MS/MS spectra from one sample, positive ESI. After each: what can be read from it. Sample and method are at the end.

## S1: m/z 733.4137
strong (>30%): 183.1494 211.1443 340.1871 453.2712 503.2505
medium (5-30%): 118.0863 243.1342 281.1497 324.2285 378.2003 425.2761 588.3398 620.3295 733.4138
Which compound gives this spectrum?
Likely formula C36H56N6O10 ([M+H]+, ion C36H57N6O10+). Class: Polypeptides. Confidence 0.97. It comes off at 3.3 min.
Peak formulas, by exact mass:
  733.4138 C36H57N6O10+ (precursor)
  620.3295 C30H46N5O9+
  588.3398 C30H46N5O7+
  503.2505 C25H35N4O7+
  340.1871 C16H26N3O5+
  324.2285 C17H30N3O3+
  281.1497 C14H21N2O4+
  243.1342 C11H19N2O4+
  211.1443 C11H19N2O2+
  183.1494 C10H19N2O+
  118.0863 C5H12NO2+

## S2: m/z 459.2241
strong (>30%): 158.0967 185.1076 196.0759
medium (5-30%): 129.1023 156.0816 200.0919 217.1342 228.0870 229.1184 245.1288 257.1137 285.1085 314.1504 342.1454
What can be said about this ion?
Likely formula C23H30N4O6 ([M+H]+, ion C23H31N4O6+). Class: Carboxylic acids and derivatives. Confidence 0.95. It comes off at 3.3 min.
Peak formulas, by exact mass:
  342.1454 C18H20N3O4+
  314.1504 C17H20N3O3+
  285.1085 C12H17N2O6+
  257.1137 C11H17N2O5+
  245.1288 C14H17N2O2+
  229.1184 C10H17N2O4+
  228.0870 C10H14NO5+
  217.1342 C13H17N2O+
  200.0919 C9H14NO4+
  196.0759 C13H10NO+
  185.1076 C12H13N2+
  158.0967 C11H12N+
  156.0816 C11H10N+

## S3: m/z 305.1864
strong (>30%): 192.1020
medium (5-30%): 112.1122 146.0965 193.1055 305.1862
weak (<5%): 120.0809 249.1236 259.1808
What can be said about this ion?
Likely formula C17H24N2O3 ([M+H]+, ion C17H25N2O3+). Class: Carboxylic acids and derivatives. Confidence 0.77. It comes off at 3.3 min.
Peak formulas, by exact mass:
  305.1862 C17H25N2O3+ (precursor)
  192.1020 C11H14NO2+
  146.0965 C10H12N+
  112.1122 C7H14N+

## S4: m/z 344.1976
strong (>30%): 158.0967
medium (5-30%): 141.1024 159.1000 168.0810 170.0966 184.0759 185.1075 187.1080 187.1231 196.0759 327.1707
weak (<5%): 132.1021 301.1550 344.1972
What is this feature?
Likely formula C19H25N3O3 ([M+H]+, ion C19H26N3O3+). Class: Carboxylic acids and derivatives. Confidence 1.00. It comes off at 3.3 min.
Peak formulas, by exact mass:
  344.1972 C19H26N3O3+ (precursor)
  327.1707 C19H23N2O3+
  301.1550 C17H21N2O3+
  196.0759 C13H10NO+
  187.1231 C12H15N2+
  187.1080 C8H15N2O3+
  185.1075 C12H13N2+
  184.0759 C12H10NO+
  170.0966 C12H12N+
  168.0810 C12H10N+
  158.0967 C11H12N+
  141.1024 C7H13N2O+
  132.1021 C6H14NO2+
Chance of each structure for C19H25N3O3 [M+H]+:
  CCC(C)C(NC(=O)C1Cc2c([nH]c3ccccc23)C(C)N1)C(=O)O (in silico) 11%
  CC(C)CC(NC(=O)C1Cc2c([nH]c3ccccc23)C(C)N1)C(=O)O (in silico) 3%
  not listed 86%

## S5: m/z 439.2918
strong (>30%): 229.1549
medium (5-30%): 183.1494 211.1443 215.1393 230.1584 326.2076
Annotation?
Likely formula C22H38N4O5 ([M+H]+, ion C22H39N4O5+). Class: Polypeptides. Confidence 0.95. It comes off at 3.4 min.
Peak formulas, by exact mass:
  326.2076 C16H28N3O4+
  229.1549 C11H21N2O3+
  215.1393 C10H19N2O3+
  211.1443 C11H19N2O2+
  183.1494 C10H19N2O+
Chance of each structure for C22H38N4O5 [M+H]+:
  CC(C)CC(N)C(=O)N1CCCC1C(=O)N1CCCC1C(=O)NC(CC(C)C)C(=O)O 13%
  CCC(C)C(N)C(=O)N1CCCC1C(=O)N1CCCC1C(=O)NC(CC(C)C)C(=O)O (in silico) 6%
  CCC(C)C(N)C(=O)N1CCCC1C(=O)N1CCCC1C(=O)NC(C(=O)O)C(C)CC (in silico) 5%
  CCC(C)C(NC(=O)C1CCCN1C(=O)C1CCCN1C(=O)C(N)CC(C)C)C(=O)O (in silico) 4%
  not listed 72%

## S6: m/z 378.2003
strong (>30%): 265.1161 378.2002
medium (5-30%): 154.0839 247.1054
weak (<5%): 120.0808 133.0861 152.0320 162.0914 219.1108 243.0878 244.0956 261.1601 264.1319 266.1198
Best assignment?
Likely formula C17H29N3O5 ([M+Na]+, ion C17H29N3NaO5+). Confidence 0.97. It comes off at 3.4 min.
Peak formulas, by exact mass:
  378.2002 C17H29N3NaO5+ (precursor)
  265.1161 C11H18N2NaO4+
  247.1054 C11H16N2NaO3+
  219.1108 C10H16N2NaO2+
  162.0914 C10H12NO+
  154.0839 C6H13NNaO2+
  120.0808 C8H10N+
Chance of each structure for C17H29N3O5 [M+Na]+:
  CC(C)CC(NC(=O)C(CC(C)C)NC(=O)C1CCC(=O)N1)C(=O)O (in silico) 5%
  CCC(C)C(NC(=O)C1CCC(=O)N1)C(=O)NC(CC(C)C)C(=O)O (in silico) 4%
  CCC(C)C(NC(=O)C(NC(=O)C1CCC(=O)N1)C(C)CC)C(=O)O (in silico) 3%
  CCC(C)C(NC(=O)C(CC(C)C)NC(=O)C1CCC(=O)N1)C(=O)O (in silico) 3%
  not listed 85%

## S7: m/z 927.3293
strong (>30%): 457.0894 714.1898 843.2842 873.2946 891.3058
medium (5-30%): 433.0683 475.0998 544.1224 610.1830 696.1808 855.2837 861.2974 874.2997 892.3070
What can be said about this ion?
Not annotated. It comes off at 3.6 min.

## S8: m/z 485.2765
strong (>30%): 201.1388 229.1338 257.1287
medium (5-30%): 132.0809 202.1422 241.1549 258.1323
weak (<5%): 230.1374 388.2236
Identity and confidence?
Likely formula C26H36N4O5 ([M+H]+, ion C26H37N4O5+). Class: Carboxylic acids and derivatives. Confidence 0.95. It comes off at 3.6 min.
Peak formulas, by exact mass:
  388.2236 C21H30N3O4+
  257.1287 C15H17N2O2+
  241.1549 C12H21N2O3+
  229.1338 C14H17N2O+
  201.1388 C13H17N2+
  132.0809 C9H10N+

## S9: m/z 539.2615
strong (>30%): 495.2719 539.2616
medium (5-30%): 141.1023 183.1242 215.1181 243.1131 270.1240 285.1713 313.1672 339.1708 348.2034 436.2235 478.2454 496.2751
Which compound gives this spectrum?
Likely formula C27H34N6O6 ([M+H]+, ion C27H35N6O6+). Class: Carboxylic acids and derivatives. Confidence 0.95. It comes off at 3.7 min.
Peak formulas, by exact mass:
  539.2616 C27H35N6O6+ (precursor)
  495.2719 C26H35N6O4+
  478.2454 C26H32N5O4+
  436.2235 C25H30N3O4+
  348.2034 C17H26N5O3+
  339.1708 C20H23N2O3+
  285.1713 C16H21N4O+
  270.1240 C15H16N3O2+
  243.1131 C14H15N2O2+
  215.1181 C13H15N2O+
  183.1242 C8H15N4O+
  141.1023 C7H13N2O+

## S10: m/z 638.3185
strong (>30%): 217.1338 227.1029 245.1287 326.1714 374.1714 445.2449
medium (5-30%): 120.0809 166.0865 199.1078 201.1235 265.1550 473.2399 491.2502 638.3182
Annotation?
Likely formula C33H43N5O8 ([M+H]+, ion C33H44N5O8+). Confidence 1.00. It comes off at 3.7 min.
Peak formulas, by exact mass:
  638.3182 C33H44N5O8+ (precursor)
  491.2502 C24H35N4O7+
  473.2399 C24H33N4O6+
  445.2449 C23H33N4O5+
  374.1714 C19H24N3O5+
  326.1714 C15H24N3O5+
  265.1550 C14H21N2O3+
  245.1287 C14H17N2O2+
  227.1029 C10H15N2O4+
  217.1338 C13H17N2O+
  201.1235 C9H17N2O3+
  199.1078 C9H15N2O3+
  166.0865 C9H12NO2+
  120.0809 C8H10N+
Chance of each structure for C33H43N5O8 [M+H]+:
  CC(C)C(NC(=O)C(CCC(=O)O)NC(=O)C1CCCN1C(=O)C(N)Cc1ccccc1)C(=O)NC(Cc1ccccc1)C(=O)O (in silico) 22%
  not listed 78%

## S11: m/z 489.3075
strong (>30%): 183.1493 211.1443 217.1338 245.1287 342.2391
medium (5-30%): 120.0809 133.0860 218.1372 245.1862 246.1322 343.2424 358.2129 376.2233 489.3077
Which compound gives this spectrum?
Likely formula C26H40N4O5 ([M+H]+, ion C26H41N4O5+). Class: Polypeptides. Confidence 1.00. It comes off at 3.7 min.
Peak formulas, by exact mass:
  489.3077 C26H41N4O5+ (precursor)
  376.2233 C20H30N3O4+
  358.2129 C20H28N3O3+
  342.2391 C17H32N3O4+
  245.1862 C12H25N2O3+
  245.1287 C14H17N2O2+
  217.1338 C13H17N2O+
  211.1443 C11H19N2O2+
  183.1493 C10H19N2O+
  120.0809 C8H10N+

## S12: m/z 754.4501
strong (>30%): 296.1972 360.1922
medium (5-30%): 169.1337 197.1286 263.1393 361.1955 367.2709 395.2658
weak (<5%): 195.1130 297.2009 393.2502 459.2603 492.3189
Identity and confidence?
The ion is C39H60N7O8+. Class: Polypeptides. Confidence 0.92. It comes off at 3.7 min.
Peak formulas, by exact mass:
  367.2709 C19H35N4O3+
  296.1972 C15H26N3O3+
  263.1393 C14H19N2O3+
  197.1286 C10H17N2O2+
  169.1337 C9H17N2O+

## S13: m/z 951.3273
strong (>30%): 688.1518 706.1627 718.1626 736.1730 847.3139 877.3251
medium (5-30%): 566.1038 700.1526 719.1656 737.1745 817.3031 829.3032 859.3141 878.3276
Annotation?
No annotation. It comes off at 3.8 min.

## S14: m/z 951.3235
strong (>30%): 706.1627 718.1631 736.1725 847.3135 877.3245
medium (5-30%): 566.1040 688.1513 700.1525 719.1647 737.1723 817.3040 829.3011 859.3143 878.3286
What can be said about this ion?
Unassigned. It comes off at 3.8 min.

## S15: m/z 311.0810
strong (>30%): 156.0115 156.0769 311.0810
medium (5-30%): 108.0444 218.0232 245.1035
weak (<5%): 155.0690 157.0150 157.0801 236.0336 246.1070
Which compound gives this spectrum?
Level 2: Sulfadimethoxine | C12H14N4O4S | [M+H]+ | COc1cc(NS(=O)(=O)c2ccc(N)cc2)nc(OC)n1. Belongs to Benzenoids > Benzene and substituted derivatives. It comes off at 3.9 min.
Peak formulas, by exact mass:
  311.0810 C12H15N4O4S+ (precursor)
  245.1035 C12H13N4O2+
  218.0232 C6H8N3O4S+
  156.0769 C6H10N3O2+
  156.0115 C6H6NO2S+
  108.0444 C6H6NO+

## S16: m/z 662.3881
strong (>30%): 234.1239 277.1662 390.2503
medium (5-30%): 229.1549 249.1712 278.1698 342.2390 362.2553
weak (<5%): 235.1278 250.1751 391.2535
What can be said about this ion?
Unassigned. It comes off at 3.9 min.

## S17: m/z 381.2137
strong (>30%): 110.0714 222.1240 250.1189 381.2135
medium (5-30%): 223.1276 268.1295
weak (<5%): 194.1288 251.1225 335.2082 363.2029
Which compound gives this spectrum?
Likely formula C18H28N4O5 ([M+H]+, ion C18H29N4O5+). Class: Carboxylic acids and derivatives. Confidence 0.99. It comes off at 3.9 min.
Peak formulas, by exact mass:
  381.2135 C18H29N4O5+ (precursor)
  335.2082 C17H27N4O3+
  268.1295 C12H18N3O4+
  250.1189 C12H16N3O3+
  222.1240 C11H16N3O2+
  110.0714 C5H8N3+

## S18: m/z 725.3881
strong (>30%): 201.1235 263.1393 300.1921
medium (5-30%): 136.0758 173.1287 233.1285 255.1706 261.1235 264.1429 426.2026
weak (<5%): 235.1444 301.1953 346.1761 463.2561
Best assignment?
Likely formula C37H52N6O9 ([M+H]+, ion C37H53N6O9+). Class: Carboxylic acids and derivatives. Confidence 0.98. It comes off at 3.9 min.
Peak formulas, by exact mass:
  426.2026 C23H28N3O5+
  346.1761 C18H24N3O4+
  300.1921 C14H26N3O4+
  263.1393 C14H19N2O3+
  261.1235 C14H17N2O3+
  255.1706 C13H23N2O3+
  235.1444 C13H19N2O2+
  233.1285 C13H17N2O2+
  201.1235 C9H17N2O3+
  173.1287 C8H17N2O2+
  136.0758 C8H10NO+
Chance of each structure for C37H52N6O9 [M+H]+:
  CC(C)CC(NC(=O)C(N)CO)C(=O)NC(C(=O)NC(Cc1ccc(O)cc1)C(=O)N1CCCC1C(=O)NC(Cc1ccccc1)C(=O)O)C(C)C (in silico) 10%
  not listed 90%

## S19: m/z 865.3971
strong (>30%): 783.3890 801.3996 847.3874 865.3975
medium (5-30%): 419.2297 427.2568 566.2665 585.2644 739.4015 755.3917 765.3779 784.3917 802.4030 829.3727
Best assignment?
No confident match or formula. It comes off at 4.0 min.

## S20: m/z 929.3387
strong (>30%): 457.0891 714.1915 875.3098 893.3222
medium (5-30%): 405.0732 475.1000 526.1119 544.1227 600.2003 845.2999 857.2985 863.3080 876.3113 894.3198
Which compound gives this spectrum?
No confident match or formula. It comes off at 4.1 min.

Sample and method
Source: Pseudomonas sp. GV021
Mass spectrometer: Q Exactive
Study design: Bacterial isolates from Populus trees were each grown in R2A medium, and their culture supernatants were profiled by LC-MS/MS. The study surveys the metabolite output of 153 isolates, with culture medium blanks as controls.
Strain: Pseudomonas sp. GV021
Medium: R2A
Method: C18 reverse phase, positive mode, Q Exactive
Material: culture supernatant
Extract: methanol-water (1:1)
Dataset: Populus trees 153 microbial isolates
Tags: Populus tree, Plant-microbiome
